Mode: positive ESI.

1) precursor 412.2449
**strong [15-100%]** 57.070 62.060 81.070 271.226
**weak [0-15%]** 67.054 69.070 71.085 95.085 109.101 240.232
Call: [M+H]+ of LPE 13:0, C18H38NO7P (rule-based lipid annotation). Observed at 6.1 min.
Fragment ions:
57.070: C4H9+
62.060: C2H8NO+
67.054: C5H7+
69.070: C5H9+
71.085: C5H11+
81.070: C6H9+
95.085: C7H11+
109.101: C8H13+
240.232: C15H30NO+
271.226: C16H31O3+

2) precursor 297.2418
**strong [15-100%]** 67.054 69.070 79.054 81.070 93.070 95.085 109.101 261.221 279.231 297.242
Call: Ion formula C18H33O3+; adduct and structure open. Observed at 6.3 min.
Fragment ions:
67.054: C5H7+
69.070: C5H9+
79.054: C6H7+
81.070: C6H9+
93.070: C7H9+
95.085: C7H11+
109.101: C8H13+
261.221: C18H29O+ (loss of 2 H2O)
279.231: C18H31O2+ (loss of H2O)
297.242: precursor

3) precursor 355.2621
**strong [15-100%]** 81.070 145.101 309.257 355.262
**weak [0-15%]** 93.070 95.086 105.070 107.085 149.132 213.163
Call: Ion formula C24H35O2+; adduct and structure open. Class: Steroids and steroid derivatives. May be an in-source fragment. Observed at 6.3 min.
Fragment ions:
81.070: C6H9+
93.070: C7H9+
95.086: C7H11+
105.070: C8H9+
107.085: C8H11+
145.101: C11H13+
149.132: C11H17+
213.163: C16H21+
309.257: C23H33+ (loss of CH2O2)
355.262: precursor

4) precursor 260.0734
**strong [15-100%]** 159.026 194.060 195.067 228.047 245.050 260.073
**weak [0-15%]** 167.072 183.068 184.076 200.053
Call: Likely formula C14H13NO2S ([M+H]+, ion C14H14NO2S+). Observed at 6.4 min.
Possible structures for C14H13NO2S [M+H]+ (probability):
COC(=O)C1=CSC(C)c2c1[nH]c1ccccc21 0.12
other 0.88
Fragment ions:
159.026: C10H7S+
184.076: C12H10NO+ (loss of C2H4OS)
194.060: C13H8NO+ (loss of CH6OS)
195.067: C13H9NO+•
200.053: C12H10NS+ (loss of C2H4O2)
228.047: C13H10NOS+ (loss of CH4O)
245.050: C13H11NO2S+•
260.073: precursor

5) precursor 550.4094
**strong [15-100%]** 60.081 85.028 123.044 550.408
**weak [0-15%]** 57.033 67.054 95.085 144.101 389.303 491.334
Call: Likely formula C32H55NO6 ([M+H]+, ion C32H56NO6+). Class: Fatty Acyls. Observed at 6.3 min.
Possible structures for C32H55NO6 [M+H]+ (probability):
C[N+](C)(C)CC(CC(=O)[O-])OC(=O)CCCCCCCCCCCCCCCCCCc1cc(O)cc(O)c1 (in silico) 0.23
other 0.77
Fragment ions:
57.033: C3H5O+
60.081: C3H10N+
85.028: C4H5O2+
123.044: C7H7O2+
144.101: C7H14NO2+
389.303: C25H41O3+
550.408: precursor

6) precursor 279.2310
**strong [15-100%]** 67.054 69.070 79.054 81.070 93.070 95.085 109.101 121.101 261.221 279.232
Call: Ion formula C18H31O2+; adduct and structure open. Class: Fatty Acyls. May be an in-source fragment. Observed at 6.2 min.
Fragment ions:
67.054: C5H7+
69.070: C5H9+
79.054: C6H7+
81.070: C6H9+
93.070: C7H9+
95.085: C7H11+
109.101: C8H13+
121.101: C9H13+
261.221: C18H29O+ (loss of H2O)
279.232: precursor

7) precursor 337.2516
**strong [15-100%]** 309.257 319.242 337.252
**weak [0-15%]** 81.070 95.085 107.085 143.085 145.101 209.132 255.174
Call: Ion formula C24H33O+; adduct and structure open. May be an in-source fragment. Observed at 6.1 min.
Fragment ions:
81.070: C6H9+
95.085: C7H11+
107.085: C8H11+
143.085: C11H11+
145.101: C11H13+
209.132: C16H17+
255.174: C18H23O+ (loss of C6H10)
309.257: C23H33+ (loss of CO)
319.242: C24H31+ (loss of H2O)
337.252: precursor

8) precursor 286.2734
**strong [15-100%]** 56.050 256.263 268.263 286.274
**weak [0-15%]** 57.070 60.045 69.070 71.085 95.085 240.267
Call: Ion formula C17H36NO2+; adduct and structure open. Class: Organooxygen compounds. Observed at 6.2 min.
Fragment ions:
56.050: C3H6N+
57.070: C4H9+
60.045: C2H6NO+
69.070: C5H9+
71.085: C5H11+
95.085: C7H11+
256.263: C16H34NO+ (loss of CH2O)
268.263: C17H34NO+ (loss of H2O)
286.274: precursor

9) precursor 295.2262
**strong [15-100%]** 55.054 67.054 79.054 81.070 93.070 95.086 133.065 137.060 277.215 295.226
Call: Ion formula C18H31O3+; adduct and structure open. Observed at 6.4 min.
Fragment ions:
55.054: C4H7+
67.054: C5H7+
79.054: C6H7+
81.070: C6H9+
93.070: C7H9+
95.086: C7H11+
133.065: C9H9O+
137.060: C8H9O2+
277.215: C18H29O2+ (loss of H2O)
295.226: precursor

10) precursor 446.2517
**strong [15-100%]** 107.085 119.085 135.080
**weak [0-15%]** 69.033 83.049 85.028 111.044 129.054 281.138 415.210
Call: Likely formula C25H32O6 ([M+NH4]+, ion C25H36NO6+). Observed at 6.3 min.
Possible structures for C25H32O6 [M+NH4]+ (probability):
Cc1ccc(C2OC(C(O)CO)C3OC(c4ccc(C)c(C)c4)OC(C)C3O2)cc1C 0.13
Cc1ccc(C2OC3COC(c4ccc(C(C)C)cc4)OC3C(C(O)CO)O2)cc1C 0.09
Cc1ccc(C2OCC3OC(c4ccc(C(C)C)cc4)OC(C(O)CO)C3O2)cc1C 0.05
other 0.73
Fragment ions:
69.033: C4H5O+
107.085: C8H11+
119.085: C9H11+
135.080: C9H11O+
281.138: C15H21O5+
415.210: C24H31O6+ (loss of CH5N)

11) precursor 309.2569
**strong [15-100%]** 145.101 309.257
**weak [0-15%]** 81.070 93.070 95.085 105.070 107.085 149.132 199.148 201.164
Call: Ion formula C23H33+; adduct and structure open. May be an in-source fragment. Observed at 6.2 min.
Fragment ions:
81.070: C6H9+
93.070: C7H9+
95.085: C7H11+
105.070: C8H9+
107.085: C8H11+
145.101: C11H13+
149.132: C11H17+
199.148: C15H19+
201.164: C15H21+
309.257: precursor

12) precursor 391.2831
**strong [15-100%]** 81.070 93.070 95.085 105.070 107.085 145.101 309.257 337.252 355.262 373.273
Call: C24H38O4, seen as [M+H]+. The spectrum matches 12-Ketolithocholic acid, CC(CCC(=O)O)C1CCC2C3CCC4CC(O)CCC4(C)C3CC(=O)C12C (MSI level 2). Compound class: Lipids and lipid-like molecules > Steroids and steroid derivatives. Observed at 6.4 min.
Fragment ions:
81.070: C6H9+
93.070: C7H9+
95.085: C7H11+
105.070: C8H9+
107.085: C8H11+
145.101: C11H13+
309.257: C23H33+ (loss of CH6O4)
337.252: C24H33O+ (loss of 3 H2O)
355.262: C24H35O2+ (loss of 2 H2O)
373.273: C24H37O3+ (loss of H2O)

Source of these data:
Organism: Mus musculus
MS platform: Q Exactive
Sample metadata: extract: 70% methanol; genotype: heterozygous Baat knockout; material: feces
Title: BAAT knockout mouse metabolome
Keywords: Mouse, bile acid, BAAT
